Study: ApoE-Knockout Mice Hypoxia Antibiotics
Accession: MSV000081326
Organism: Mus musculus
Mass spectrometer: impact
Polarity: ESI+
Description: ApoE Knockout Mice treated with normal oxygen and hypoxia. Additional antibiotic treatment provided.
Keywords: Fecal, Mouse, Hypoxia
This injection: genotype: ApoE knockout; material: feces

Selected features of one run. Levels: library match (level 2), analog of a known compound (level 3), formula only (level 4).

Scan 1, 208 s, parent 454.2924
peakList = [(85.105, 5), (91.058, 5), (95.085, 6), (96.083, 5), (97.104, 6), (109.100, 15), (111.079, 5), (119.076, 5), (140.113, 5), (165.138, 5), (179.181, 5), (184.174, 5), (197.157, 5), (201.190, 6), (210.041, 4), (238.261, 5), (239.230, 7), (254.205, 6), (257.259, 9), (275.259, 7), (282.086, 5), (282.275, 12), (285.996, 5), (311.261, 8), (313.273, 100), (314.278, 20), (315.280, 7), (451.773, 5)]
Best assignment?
Level 3: LPE 16:0 | C21H44NO7P | [M+H]+.
Peaks: 313.273 C19H37O3+ loss of C2H8NO4P; 311.261 C19H35O3+ loss of C2H10NO4P; 275.259 C16H35O3+ loss of C5H10NO4P; 179.181 C13H23+; 111.079 C7H11O+; 109.100 C8H13+; 95.085 C7H11+

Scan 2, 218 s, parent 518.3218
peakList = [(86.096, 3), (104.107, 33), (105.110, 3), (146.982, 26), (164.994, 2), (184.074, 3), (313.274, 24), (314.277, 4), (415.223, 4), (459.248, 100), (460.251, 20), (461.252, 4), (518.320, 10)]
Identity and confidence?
Tentative: LPC 16:0 (C24H50NO7P, [M+Na]+). The spectrum gives chain length, not branching or attachment site. Class: lysophosphatidylcholine.
Peaks: 518.320 C24H50NNaO7P+ (precursor); 459.248 C21H41NaO7P+ loss of C3H9N; 415.223 C19H37NaO6P+ loss of C5H13NO; 313.274 C19H37O3+; 146.982 C2H5NaO4P+; 104.107 C5H14NO+; 86.096 C5H12N+

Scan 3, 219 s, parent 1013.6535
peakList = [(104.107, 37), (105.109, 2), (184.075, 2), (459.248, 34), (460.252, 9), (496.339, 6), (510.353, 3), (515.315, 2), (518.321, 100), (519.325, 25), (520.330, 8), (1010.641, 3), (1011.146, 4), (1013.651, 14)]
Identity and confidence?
The ion is C48H100N2NaO14P2+. Class: Glycerophospholipids. Estimated probability 0.99.
Peaks: 1013.651 C48H100N2NaO14P2+ (precursor); 104.107 C5H14NO+

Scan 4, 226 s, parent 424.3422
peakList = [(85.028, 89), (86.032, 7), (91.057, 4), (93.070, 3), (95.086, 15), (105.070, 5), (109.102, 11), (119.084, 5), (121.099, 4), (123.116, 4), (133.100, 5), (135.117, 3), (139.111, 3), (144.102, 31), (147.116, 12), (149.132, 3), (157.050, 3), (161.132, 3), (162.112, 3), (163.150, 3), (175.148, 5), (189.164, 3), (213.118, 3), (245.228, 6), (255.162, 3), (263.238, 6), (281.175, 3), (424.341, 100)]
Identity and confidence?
Fragments are those of a acylcarnitine. Mass fits CAR 18:2, C25H45NO4, as [M+H]+.
Peaks: 424.341 C25H46NO4+ (precursor); 263.238 C18H31O+ loss of C7H15NO3; 245.228 C18H29+ loss of C7H17NO4; 175.148 C13H19+; 147.116 C11H15+; 144.102 C7H14NO2+; 133.100 C10H13+; 123.116 C9H15+; 109.102 C8H13+; 105.070 C8H9+; 95.086 C7H11+; 85.028 C4H5O2+

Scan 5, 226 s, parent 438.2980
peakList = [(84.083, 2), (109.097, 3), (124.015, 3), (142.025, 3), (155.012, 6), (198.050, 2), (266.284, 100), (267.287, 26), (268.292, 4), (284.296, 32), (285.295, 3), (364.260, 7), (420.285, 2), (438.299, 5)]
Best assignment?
Likely formula C21H44NO6P ([M+H]+, ion C21H45NO6P+). Class: Glycerophospholipids. Estimated probability 0.95.
Peaks: 438.299 C21H45NO6P+ (precursor); 364.260 C18H39NO4P+ loss of C3H6O2; 284.296 C18H38NO+ loss of C3H7O5P; 266.284 C18H36N+ loss of C3H9O6P

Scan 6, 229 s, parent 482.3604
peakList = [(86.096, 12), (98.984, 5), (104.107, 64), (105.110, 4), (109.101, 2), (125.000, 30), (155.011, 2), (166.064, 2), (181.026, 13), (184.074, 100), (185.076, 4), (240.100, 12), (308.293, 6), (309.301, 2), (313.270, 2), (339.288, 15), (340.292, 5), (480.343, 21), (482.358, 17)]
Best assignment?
Level 3: C24H52NO6P | [M+H]+ | LPC O-16:0 or isomer. The spectrum gives chain length, not branching or attachment site. Belongs to ether lysophosphatidylcholine.
Peaks: 482.358 C24H53NO6P+ (precursor); 184.074 C5H15NO4P+; 125.000 C2H6O4P+; 104.107 C5H14NO+; 98.984 H4O4P+; 86.096 C5H12N+

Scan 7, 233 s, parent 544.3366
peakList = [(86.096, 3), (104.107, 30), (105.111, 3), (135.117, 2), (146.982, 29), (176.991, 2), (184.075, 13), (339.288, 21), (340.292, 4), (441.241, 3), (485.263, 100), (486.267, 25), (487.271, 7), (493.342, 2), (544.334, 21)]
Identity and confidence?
Likely formula C26H52NO7P ([M+Na]+, ion C26H52NNaO7P+). Class: Glycerophospholipids. Estimated probability 0.97.
Peaks: 544.334 C26H52NNaO7P+ (precursor); 485.263 C23H43NaO7P+ loss of C3H9N; 146.982 C2H5NaO4P+; 104.107 C5H14NO+

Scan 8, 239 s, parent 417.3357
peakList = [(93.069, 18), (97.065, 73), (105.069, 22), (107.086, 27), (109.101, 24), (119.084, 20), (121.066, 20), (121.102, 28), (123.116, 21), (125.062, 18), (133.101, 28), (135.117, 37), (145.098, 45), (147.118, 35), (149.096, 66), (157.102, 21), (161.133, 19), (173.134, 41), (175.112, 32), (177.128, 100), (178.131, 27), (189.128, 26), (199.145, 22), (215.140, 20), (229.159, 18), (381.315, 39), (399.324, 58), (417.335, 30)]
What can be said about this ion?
Likely formula C27H44O3 ([M+H]+, ion C27H45O3+). Estimated probability 0.77.
Ranked candidates for C27H44O3 [M+H]+: 0.30 7alpha,26-dihydroxycholest-4-en-3-one, CC(CO)CCCC(C)C1CCC2C3C(O)CC4=CC(=O)CCC4(C)C3CCC12C; 0.03 7alpha,24-dihydroxycholest-4-en-3-one, CC(C)C(O)CCC(C)C1CCC2C3C(O)CC4=CC(=O)CCC4(C)C3CCC12C; 0.67 none of these
Peaks: 417.335 C27H45O3+ (precursor); 399.324 C27H43O2+ loss of H2O; 381.315 C27H41O+ loss of 2 H2O; 229.159 C16H21O+ loss of C11H24O2; 189.128 C13H17O+; 177.128 C12H17O+; 175.112 C12H15O+; 173.134 C13H17+; 161.133 C12H17+; 157.102 C12H13+; 149.096 C10H13O+; 147.118 C11H15+; 135.117 C10H15+; 133.101 C10H13+; 123.116 C9H15+; 121.102 C9H13+; 121.066 C8H9O+; 119.084 C9H11+; 109.101 C8H13+; 107.086 C8H11+; 105.069 C8H9+; 97.065 C6H9O+; 93.069 C7H9+

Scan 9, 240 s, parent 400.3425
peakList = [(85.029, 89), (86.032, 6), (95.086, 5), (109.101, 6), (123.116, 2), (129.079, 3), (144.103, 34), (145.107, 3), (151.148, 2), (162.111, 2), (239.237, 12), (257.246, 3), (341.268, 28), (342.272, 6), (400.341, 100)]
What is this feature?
Fragments are those of a acylcarnitine. Mass fits CAR 16:0, C23H45NO4, as [M+H]+. The spectrum gives chain length, not branching or attachment site.
Peaks: 400.341 C23H46NO4+ (precursor); 341.268 C20H37O4+ loss of C3H9N; 239.237 C16H31O+ loss of C7H15NO3; 144.103 C7H14NO2+; 109.101 C8H13+; 95.086 C7H11+; 85.029 C4H5O2+

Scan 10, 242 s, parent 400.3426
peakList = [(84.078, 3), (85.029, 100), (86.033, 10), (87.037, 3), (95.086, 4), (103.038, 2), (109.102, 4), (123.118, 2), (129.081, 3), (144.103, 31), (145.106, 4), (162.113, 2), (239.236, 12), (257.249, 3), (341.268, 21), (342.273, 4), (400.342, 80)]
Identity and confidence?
Fragments are those of a acylcarnitine. Mass fits CAR 16:0, C23H45NO4, as [M+H]+.
Peaks: 400.342 C23H46NO4+ (precursor); 341.268 C20H37O4+ loss of C3H9N; 239.236 C16H31O+ loss of C7H15NO3; 144.103 C7H14NO2+; 95.086 C7H11+; 85.029 C4H5O2+

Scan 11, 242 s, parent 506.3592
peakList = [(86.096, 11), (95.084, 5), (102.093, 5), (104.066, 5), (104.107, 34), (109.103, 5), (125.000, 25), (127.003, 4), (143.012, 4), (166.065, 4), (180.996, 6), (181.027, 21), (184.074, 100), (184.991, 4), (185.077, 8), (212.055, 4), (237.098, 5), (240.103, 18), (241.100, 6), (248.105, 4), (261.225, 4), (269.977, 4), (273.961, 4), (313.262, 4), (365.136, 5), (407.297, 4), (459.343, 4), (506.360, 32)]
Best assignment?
Lipid LPC O-18:2 (C26H52NO6P, [M+H]+); chains and positions are not fixed. Estimated probability 0.91.
Peaks: 506.360 C26H53NO6P+ (precursor); 184.074 C5H15NO4P+; 181.027 C5H10O5P+; 125.000 C2H6O4P+; 109.103 C8H13+; 104.107 C5H14NO+; 102.093 C5H12NO+; 95.084 C7H11+; 86.096 C5H12N+

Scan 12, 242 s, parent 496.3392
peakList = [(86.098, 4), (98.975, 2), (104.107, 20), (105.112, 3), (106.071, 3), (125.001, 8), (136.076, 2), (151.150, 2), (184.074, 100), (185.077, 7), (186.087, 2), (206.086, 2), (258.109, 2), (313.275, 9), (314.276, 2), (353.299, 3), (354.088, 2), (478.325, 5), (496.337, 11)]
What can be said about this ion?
[M+H]+ of LPC 16:0, C24H50NO7P (rule-based lipid annotation).
Peaks: 496.337 C24H51NO7P+ (precursor); 313.275 C19H37O3+ loss of C5H14NO4P; 184.074 C5H15NO4P+; 125.001 C2H6O4P+; 104.107 C5H14NO+

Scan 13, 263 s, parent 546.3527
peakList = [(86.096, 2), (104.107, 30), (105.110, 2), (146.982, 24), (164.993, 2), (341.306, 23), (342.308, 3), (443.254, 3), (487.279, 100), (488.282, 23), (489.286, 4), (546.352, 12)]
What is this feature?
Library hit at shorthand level: LPC 18:0 | C26H54NO7P | [M+Na]+. Class: lysophosphatidylcholine.
Peaks: 546.352 C26H54NNaO7P+ (precursor); 487.279 C23H45NaO7P+ loss of C3H9N; 341.306 C21H41O3+; 146.982 C2H5NaO4P+; 104.107 C5H14NO+; 86.096 C5H12N+

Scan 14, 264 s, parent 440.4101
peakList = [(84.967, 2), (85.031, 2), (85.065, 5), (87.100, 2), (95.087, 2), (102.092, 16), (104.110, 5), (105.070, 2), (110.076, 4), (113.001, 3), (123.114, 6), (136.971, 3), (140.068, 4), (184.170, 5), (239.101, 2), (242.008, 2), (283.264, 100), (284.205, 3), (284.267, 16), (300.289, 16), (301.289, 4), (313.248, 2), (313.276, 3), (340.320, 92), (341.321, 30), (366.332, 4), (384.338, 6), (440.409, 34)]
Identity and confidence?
Likely formula C27H53NO3 ([M+H]+, ion C27H54NO3+). Estimated probability 0.94.
Ranked candidates for C27H53NO3 [M+H]+: 0.21 CCCCCCCCCCCCCCCC(=O)OCCN1C(C)(C)CC(O)CC1(C)C (in silico); 0.79 none of these
Peaks: 440.409 C27H54NO3+ (precursor); 340.320 C21H42NO2+ loss of C6H12O; 300.289 C18H38NO2+ loss of C9H16O; 283.264 C18H35O2+ loss of C9H19NO; 184.170 C11H22NO+; 102.092 C5H12NO+; 85.065 C5H9O+

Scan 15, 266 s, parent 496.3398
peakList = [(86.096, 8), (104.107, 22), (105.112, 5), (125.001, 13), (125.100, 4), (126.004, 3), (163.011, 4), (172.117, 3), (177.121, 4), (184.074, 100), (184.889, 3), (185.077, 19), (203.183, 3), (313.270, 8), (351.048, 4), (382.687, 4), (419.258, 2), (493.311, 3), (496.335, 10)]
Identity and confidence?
lysophosphatidylcholine; LPC 16:0; C24H50NO7P; [M+H]+.
Peaks: 496.335 C24H51NO7P+ (precursor); 184.074 C5H15NO4P+; 125.001 C2H6O4P+; 104.107 C5H14NO+; 86.096 C5H12N+

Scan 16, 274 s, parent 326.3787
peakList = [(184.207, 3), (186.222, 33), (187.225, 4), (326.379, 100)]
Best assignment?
Didecyl-dimethylammonium, CCCCCCCCCC[N+](C)(C)CCCCCCCCCC or a close isomer (C22H48N, [M]+). Estimated probability 0.95.
Ranked candidates for C22H48N [M]+: 0.48 Didecyl-dimethylammonium, CCCCCCCCCC[N+](C)(C)CCCCCCCCCC; 0.52 none of these
Peaks: 326.379 C22H48N+ (precursor); 186.222 C12H28N+ loss of C10H20; 184.207 C12H26N+ loss of C10H22

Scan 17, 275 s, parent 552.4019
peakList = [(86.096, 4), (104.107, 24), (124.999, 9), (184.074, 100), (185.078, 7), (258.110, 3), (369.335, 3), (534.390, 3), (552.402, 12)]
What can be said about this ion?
Fragments are those of a lysophosphatidylcholine. Mass fits LPC 20:0, C28H58NO7P, as [M+H]+.
Peaks: 552.402 C28H59NO7P+ (precursor); 124.999 C2H6O4P+; 104.107 C5H14NO+; 86.096 C5H12N+

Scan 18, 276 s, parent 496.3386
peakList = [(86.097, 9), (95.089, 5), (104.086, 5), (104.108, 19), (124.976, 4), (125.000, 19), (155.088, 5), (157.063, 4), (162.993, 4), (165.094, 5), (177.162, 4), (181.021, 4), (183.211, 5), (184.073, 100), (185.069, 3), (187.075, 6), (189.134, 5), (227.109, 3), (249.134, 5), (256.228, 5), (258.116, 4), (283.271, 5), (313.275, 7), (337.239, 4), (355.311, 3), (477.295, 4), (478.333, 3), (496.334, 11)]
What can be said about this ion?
lysophosphatidylcholine; LPC 16:0; C24H50NO7P; [M+H]+.
Peaks: 313.275 C19H37O3+ loss of C5H14NO4P; 256.228 C15H30NO2+; 184.073 C5H15NO4P+; 183.211 C13H27+; 157.063 C4H14O4P+; 125.000 C2H6O4P+; 104.108 C5H14NO+; 86.097 C5H12N+

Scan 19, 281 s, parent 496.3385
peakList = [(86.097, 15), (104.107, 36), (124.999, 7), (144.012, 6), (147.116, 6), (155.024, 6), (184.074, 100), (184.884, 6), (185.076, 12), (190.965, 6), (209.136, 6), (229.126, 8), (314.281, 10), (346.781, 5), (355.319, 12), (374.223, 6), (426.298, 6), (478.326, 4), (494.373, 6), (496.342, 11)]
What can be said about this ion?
The ion is C24H51NO7P+. Class: Glycerophospholipids. Estimated probability 1.00.
Peaks: 496.342 C24H51NO7P+ (precursor); 426.298 C20H45NO6P+ loss of C4H6O; 355.319 C22H43O3+ loss of C2H8NO4P; 184.074 C5H15NO4P+; 147.116 C11H15+; 124.999 C2H6O4P+; 104.107 C5H14NO+; 86.097 C5H12N+

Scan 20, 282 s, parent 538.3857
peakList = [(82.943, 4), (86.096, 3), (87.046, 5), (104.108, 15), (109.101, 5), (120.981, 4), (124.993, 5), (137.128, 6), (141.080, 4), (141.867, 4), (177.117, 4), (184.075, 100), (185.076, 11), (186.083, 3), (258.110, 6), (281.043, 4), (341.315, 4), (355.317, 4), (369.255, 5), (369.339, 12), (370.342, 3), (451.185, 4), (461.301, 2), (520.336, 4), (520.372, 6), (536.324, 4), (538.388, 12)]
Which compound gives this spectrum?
lysophosphatidylcholine; LPC 19:0; C27H56NO7P; [M+H]+.
Peaks: 538.388 C27H57NO7P+ (precursor); 369.339 C23H45O3+ loss of C4H12NO4P; 258.110 C8H21NO6P+; 109.101 C8H13+; 104.108 C5H14NO+

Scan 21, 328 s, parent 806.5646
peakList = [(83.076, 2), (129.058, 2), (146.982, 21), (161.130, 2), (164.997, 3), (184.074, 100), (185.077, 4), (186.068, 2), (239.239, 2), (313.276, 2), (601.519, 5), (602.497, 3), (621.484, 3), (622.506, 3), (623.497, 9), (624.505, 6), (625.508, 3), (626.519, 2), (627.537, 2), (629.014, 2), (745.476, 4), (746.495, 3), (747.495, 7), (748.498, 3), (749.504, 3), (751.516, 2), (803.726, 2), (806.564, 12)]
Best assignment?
Likely formula C46H80NO8P ([M+H]+, ion C46H81NO8P+). Class: Glycerophospholipids. Estimated probability 0.92.
Peaks: 806.564 C46H81NO8P+ (precursor); 747.495 C43H72O8P+ loss of C3H9N; 601.519 C39H69O4+; 184.074 C5H15NO4P+

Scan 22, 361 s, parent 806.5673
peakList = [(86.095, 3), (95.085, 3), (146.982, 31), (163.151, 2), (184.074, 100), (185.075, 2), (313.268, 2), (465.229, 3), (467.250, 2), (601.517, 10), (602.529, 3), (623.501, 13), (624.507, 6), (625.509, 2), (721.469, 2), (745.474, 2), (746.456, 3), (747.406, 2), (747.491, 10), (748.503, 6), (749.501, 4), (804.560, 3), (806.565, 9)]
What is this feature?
Likely formula C46H80NO8P ([M+H]+, ion C46H81NO8P+). Class: Glycerophospholipids. Estimated probability 0.92.
Peaks: 747.491 C43H72O8P+ loss of C3H9N; 624.507 C37H71NO4P+ loss of C9H10O4; 184.074 C5H15NO4P+

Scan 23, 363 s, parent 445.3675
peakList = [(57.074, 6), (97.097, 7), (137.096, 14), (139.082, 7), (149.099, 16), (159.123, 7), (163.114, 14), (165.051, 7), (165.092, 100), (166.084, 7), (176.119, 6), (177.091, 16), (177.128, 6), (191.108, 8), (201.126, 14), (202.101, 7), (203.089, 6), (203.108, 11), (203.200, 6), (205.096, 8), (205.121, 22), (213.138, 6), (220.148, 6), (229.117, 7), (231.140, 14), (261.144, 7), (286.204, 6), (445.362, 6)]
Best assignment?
The ion is C29H49O3+. Class: Prenol lipids. Estimated probability 0.92.
Peaks: 231.140 C15H19O2+; 205.121 C13H17O2+; 203.200 C12H27O2+; 203.108 C13H15O2+; 201.126 C14H17O+; 191.108 C12H15O2+; 177.128 C12H17O+; 177.091 C11H13O2+; 165.092 C10H13O2+; 137.096 C9H13O+

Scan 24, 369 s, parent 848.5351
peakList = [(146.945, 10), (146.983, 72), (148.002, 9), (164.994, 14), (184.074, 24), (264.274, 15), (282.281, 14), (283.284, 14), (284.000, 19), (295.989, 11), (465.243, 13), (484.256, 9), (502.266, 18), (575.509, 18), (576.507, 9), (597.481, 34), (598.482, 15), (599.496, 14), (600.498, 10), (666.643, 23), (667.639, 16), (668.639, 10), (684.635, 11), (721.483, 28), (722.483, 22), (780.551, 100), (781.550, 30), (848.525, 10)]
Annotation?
Not annotated.

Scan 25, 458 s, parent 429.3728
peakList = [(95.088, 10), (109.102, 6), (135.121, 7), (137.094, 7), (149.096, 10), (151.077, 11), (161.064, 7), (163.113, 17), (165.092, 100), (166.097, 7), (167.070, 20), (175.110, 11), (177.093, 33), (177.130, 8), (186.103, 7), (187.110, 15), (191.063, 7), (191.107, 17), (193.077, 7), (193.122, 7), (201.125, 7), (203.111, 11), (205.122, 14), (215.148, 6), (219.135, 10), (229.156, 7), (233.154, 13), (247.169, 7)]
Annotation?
The ion is C29H49O2+. Estimated probability 0.91.
Peaks: 247.169 C16H23O2+ loss of C13H26; 233.154 C15H21O2+ loss of C14H28; 205.122 C13H17O2+; 193.122 C12H17O2+; 191.107 C12H15O2+; 175.110 C12H15O+; 165.092 C10H13O2+; 163.113 C11H15O+; 149.096 C10H13O+; 109.102 C8H13+
